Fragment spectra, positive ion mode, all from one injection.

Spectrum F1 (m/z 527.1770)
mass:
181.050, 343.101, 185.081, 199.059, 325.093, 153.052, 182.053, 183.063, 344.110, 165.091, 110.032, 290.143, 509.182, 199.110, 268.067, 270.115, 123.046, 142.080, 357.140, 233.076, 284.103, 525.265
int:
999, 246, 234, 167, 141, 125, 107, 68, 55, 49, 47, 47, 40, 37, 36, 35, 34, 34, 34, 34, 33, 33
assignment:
C9H9O4+, C15H19O9+ (loss of C9H12O4), C9H13O4+, C9H11O5+, C15H17O8+, -, -, -, -, C10H13O2+, -, -, -, -, -, -, -, -, -, -, -, -
Annotation?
C24H31O13+; most likely C24H30O13 as [M+H]+. No structure assigned. Class: Tannins. Estimated probability 0.92. Observed at 3.4 min.
Structure candidates for C24H30O13 [M+H]+, most likely first: 20% COc1cc(C(=O)OCC2OC(Oc3cc(OC)c(OC)c(OC)c3)C(O)C(O)C2O)cc(OC)c1O; 4% COc1cc(OC)c(OC2OC(COC(=O)c3cc(OC)c(O)c(OC)c3)C(O)C(O)C2O)c(OC)c1 (in silico); 76% something else

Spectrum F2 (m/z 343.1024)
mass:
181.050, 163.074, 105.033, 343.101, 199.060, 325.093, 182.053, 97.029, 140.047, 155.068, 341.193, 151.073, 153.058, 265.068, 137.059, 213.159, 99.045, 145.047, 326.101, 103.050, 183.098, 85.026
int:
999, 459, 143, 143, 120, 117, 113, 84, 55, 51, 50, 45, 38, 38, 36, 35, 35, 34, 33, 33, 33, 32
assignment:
C9H9O4+ (loss of C6H10O5), C10H11O2+ (loss of C5H8O7), C7H5O+, C15H19O9+ precursor, C9H11O5+ (loss of C6H8O4), C15H17O8+ (loss of H2O), -, C5H5O2+, -, -, -, -, -, -, -, -, -, -, -, -, -, -
Best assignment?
Ion formula C15H19O9+; adduct and structure open. Estimated probability 0.99. Observed at 2.9 min.

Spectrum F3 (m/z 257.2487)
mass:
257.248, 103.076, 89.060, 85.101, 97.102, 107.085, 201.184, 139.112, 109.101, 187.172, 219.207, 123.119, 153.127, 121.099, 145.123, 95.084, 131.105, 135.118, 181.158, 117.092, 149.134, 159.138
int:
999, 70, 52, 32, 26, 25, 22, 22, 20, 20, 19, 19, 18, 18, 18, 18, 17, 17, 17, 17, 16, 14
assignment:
-, C5H11O2+ (loss of C11H22), -, C6H13+ (loss of C10H20O2), C7H13+ (loss of C9H20O2), C8H11+ (loss of C8H22O2), C12H25O2+ (loss of C4H8), C9H15O+ (loss of C7H18O), C8H13+ (loss of C8H20O2), -, -, -, -, -, C8H17O2+ (loss of C8H16), -, -, C10H15+ (loss of C6H18O2), -, C6H13O2+ (loss of C10H20), -, C9H19O2+ (loss of C7H14)
What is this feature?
Ion formula C16H33O2+; adduct and structure open. Class: Fatty Acyls. Estimated probability 0.99. Observed at 7.7 min.
Structure candidates for C16H32O2 [M+H]+, most likely first: 50% Methyl pentadecanoate, CCCCCCCCCCCCCCC(=O)OC; 50% something else

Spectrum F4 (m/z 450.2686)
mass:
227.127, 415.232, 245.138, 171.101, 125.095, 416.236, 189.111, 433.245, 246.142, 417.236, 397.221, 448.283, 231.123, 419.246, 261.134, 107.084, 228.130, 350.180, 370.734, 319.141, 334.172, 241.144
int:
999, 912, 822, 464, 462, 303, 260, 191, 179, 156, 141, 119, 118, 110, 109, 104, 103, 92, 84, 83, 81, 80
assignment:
C12H19O4+, C21H35O8+ (loss of H2O + NH3), C12H21O5+, C9H15O3+, -, -, C9H17O4+, C21H37O9+ (loss of NH3), -, -, C21H33O7+ (loss of 2 H2O + NH3), -, C11H19O5+, -, C12H21O6+ (loss of C9H19NO3), -, -, C15H28NO8+ (loss of C6H12O), -, -, -, C13H21O4+
What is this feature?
Best ion formula, uncertain: C21H40NO9+. Observed at 4.4 min.

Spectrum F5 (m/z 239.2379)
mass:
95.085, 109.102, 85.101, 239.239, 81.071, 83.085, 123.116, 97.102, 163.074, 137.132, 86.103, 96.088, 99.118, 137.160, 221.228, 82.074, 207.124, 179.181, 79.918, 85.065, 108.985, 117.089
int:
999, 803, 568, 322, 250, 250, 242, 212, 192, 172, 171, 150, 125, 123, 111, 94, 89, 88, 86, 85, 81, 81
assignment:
C7H11+ (loss of C9H20O), C8H13+ (loss of C8H18O), C6H13+ (loss of C10H18O), C16H31O+ precursor, C6H9+ (loss of C10H22O), C6H11+ (loss of C10H20O), C9H15+ (loss of C7H16O), C7H13+ (loss of C9H18O), -, C10H17+ (loss of C6H14O), -, -, C7H15+ (loss of C9H16O), -, -, -, -, -, -, C5H9O+ (loss of C11H22), -, -
What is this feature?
Ion formula C16H31O+; adduct and structure open. Class: Fatty Acyls. Estimated probability 1.00. Observed at 7.7 min.

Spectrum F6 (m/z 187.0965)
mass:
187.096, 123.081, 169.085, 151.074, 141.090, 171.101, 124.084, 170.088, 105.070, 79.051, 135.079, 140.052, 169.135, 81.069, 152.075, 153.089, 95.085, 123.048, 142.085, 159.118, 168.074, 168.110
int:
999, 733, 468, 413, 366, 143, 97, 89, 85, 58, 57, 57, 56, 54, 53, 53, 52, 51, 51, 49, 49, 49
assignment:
C9H15O4+ precursor, C8H11O+ (loss of CH2O2 + H2O), C9H13O3+ (loss of H2O), C9H11O2+ (loss of 2 H2O), -, -, -, -, C8H9+ (loss of CH6O4), -, -, -, -, C6H9+ (loss of C3H6O4), -, -, C7H11+ (loss of C2H4O4), -, -, -, -, -
Best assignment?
C9H15O4+; most likely C9H14O4 as [M+H]+. No structure assigned. Estimated probability 0.92. Observed at 2.4 min.
Structure candidates for C9H14O4 [M+H]+, most likely first: 6% 3-(7-oxooxepan-2-yl)propanoic acid, O=C(O)CCC1CCCCC(=O)O1; 94% something else

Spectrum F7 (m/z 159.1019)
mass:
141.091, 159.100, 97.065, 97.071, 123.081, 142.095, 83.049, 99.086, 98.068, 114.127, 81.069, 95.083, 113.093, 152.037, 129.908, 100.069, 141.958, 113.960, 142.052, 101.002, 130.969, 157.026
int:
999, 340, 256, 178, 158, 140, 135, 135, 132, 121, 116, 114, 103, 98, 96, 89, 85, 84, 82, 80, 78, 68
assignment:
C8H13O2+ (loss of H2O), C8H15O3+ precursor, C6H9O+ (loss of C2H6O2), -, C8H11O+ (loss of 2 H2O), -, C5H7O+ (loss of C3H8O2), -, -, -, C6H9+ (loss of C2H6O3), -, -, -, -, -, -, -, -, -, -, -
What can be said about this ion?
Ion formula C8H15O3+; adduct and structure open. Estimated probability 0.99. Observed at 1.6 min.

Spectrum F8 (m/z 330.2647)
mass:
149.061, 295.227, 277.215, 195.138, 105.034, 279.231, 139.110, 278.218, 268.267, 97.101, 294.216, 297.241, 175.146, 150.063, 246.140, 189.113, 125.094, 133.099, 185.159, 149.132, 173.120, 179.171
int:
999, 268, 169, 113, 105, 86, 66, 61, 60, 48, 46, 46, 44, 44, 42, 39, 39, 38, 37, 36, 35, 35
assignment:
C9H9O2+ (loss of C9H27NO2), C18H31O3+ (loss of H2O + NH3), C18H29O2+ (loss of 2 H2O + NH3), -, C7H5O+, -, -, -, -, C7H13+, -, -, -, -, -, -, -, -, -, -, -, -
Annotation?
Ion formula C18H36NO4+; adduct and structure open. Estimated probability 0.93. Observed at 5.4 min.

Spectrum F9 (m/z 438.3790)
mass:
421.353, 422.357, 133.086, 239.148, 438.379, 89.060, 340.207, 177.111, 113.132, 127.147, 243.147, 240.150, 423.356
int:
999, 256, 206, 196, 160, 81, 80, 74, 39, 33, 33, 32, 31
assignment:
C23H49O6+ (loss of NH3), -, -, C10H23O6+ (loss of C13H29N), C23H52NO6+ precursor, -, -, -, -, -, -, -, -
What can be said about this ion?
C23H52NO6+; most likely C23H48O6 as [M+NH4]+. No structure assigned. Estimated probability 0.96. Observed at 6.7 min.
Structure candidates for C23H48O6 [M+NH4]+, most likely first: 37% 2-[2-[2-[2-(2-tridecoxyethoxy)ethoxy]ethoxy]ethoxy]ethanol, CCCCCCCCCCCCCOCCOCCOCCOCCOCCO; 3% CCCCCCCCCCC(C)COCCOCCOCCOCCOCCO (in silico); 60% something else

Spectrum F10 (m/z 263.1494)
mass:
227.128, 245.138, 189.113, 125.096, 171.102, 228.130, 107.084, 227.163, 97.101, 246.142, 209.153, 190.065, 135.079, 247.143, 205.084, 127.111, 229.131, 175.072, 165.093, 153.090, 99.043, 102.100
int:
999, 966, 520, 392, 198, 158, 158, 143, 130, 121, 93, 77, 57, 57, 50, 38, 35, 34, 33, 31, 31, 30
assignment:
C12H19O4+ (loss of 2 H2O), C12H21O5+ (loss of H2O), C9H17O4+ (loss of C3H6O2), C8H13O+ (loss of C4H10O5), C9H15O3+ (loss of C3H8O3), -, -, -, C7H13+ (loss of C5H10O6), -, -, -, -, -, -, -, -, -, -, -, -, -
Annotation?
C12H23O6+; most likely C12H22O6 as [M+H]+. No structure assigned. Class: Hydroxy acids and derivatives. Estimated probability 0.97. Observed at 3.1 min.

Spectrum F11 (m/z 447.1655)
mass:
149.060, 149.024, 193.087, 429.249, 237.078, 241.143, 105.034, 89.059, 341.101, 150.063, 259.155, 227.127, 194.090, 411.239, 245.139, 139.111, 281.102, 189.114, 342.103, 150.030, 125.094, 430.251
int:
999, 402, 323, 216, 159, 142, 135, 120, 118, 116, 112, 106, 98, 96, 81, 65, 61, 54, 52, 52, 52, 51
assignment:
C9H9O2+, C8H5O3+, C11H13O3+, -, -, C13H21O4+, C7H5O+, C4H9O2+, C19H17O6+ (loss of C4H10O3), -, -, C12H19O4+, -, -, C12H21O5+, C9H15O+, C14H17O6+ (loss of C9H10O3), -, -, -, -, -
Identity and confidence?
C23H27O9+; most likely C23H26O9 as [M+H]+. No structure assigned. Estimated probability 0.91. Observed at 4.7 min.
Structure candidates for C23H26O9 [M+H]+, most likely first: 22% O=C(OCCOCCOC(=O)c1ccccc1C(=O)OCCOCCO)c1ccccc1 (in silico); 78% something else

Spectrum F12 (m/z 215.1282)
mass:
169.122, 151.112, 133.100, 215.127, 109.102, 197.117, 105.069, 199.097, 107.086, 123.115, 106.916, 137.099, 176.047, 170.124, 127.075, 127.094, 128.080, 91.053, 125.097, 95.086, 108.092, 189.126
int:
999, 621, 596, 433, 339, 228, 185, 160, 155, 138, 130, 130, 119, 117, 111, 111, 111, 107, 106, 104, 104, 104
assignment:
C10H17O2+ (loss of CH2O2), C10H15O+ (loss of CH2O2 + H2O), -, C11H19O4+ precursor, C8H13+ (loss of C3H6O4), C11H17O3+ (loss of H2O), C8H9+ (loss of C3H10O4), C10H15O4+ (loss of CH4), C8H11+ (loss of C3H8O4), -, -, -, -, -, C7H11O2+ (loss of C4H8O2), -, -, C7H7+ (loss of C4H12O4), -, C7H11+ (loss of C4H8O4), -, -
What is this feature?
C11H19O4+; most likely C11H18O4 as [M+H]+. No structure assigned. Estimated probability 0.95. Observed at 3.8 min.

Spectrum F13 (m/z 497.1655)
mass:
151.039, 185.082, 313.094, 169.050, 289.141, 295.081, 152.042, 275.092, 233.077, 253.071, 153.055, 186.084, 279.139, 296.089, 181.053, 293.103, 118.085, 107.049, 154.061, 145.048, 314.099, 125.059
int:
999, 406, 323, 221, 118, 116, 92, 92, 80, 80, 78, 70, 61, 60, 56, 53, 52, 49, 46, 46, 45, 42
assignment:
C8H7O3+, C9H13O4+, C14H17O8+ (loss of C9H12O4), C8H9O4+, -, C14H15O7+, -, C15H15O5+, -, C12H13O6+, C8H9O3+, -, C19H19O2+, -, -, C15H17O6+, -, C7H7O+, -, -, -, C7H9O2+
Annotation?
C23H29O12+; most likely C23H28O12 as [M+H]+. No structure assigned. Class: Tannins. Estimated probability 0.94. Observed at 3.4 min.
Structure candidates for C23H28O12 [M+H]+, most likely first: 52% COc1cc(C(=O)OCC2OC(Oc3cc(OC)c(OC)c(OC)c3)C(O)C(O)C2O)ccc1O; 48% something else

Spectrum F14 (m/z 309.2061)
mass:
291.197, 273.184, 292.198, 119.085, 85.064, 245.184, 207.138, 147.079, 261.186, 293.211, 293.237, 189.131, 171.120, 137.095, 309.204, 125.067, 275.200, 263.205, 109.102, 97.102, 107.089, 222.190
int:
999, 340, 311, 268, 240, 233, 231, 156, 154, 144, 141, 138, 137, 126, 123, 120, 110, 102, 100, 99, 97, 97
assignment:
C18H27O3+ (loss of H2O), C18H25O2+ (loss of 2 H2O), -, C9H11+ (loss of C9H18O4), C5H9O+, -, C13H19O2+ (loss of C5H10O2), -, C17H25O2+ (loss of CH4O2), -, -, -, -, C9H13O+ (loss of C9H16O3), C18H29O4+ precursor, -, -, -, C8H13+, -, -, -
What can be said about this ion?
Ion formula C18H29O4+; adduct and structure open. Estimated probability 0.98. Observed at 5.3 min.

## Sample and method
Organism: Homo sapiens
Acquired on: maXis
Preparation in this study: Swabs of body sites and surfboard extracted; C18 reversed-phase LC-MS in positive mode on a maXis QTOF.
Material: skin swab: Naval
Method: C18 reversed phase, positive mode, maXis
Data set: Surferbiome Ireland
Repository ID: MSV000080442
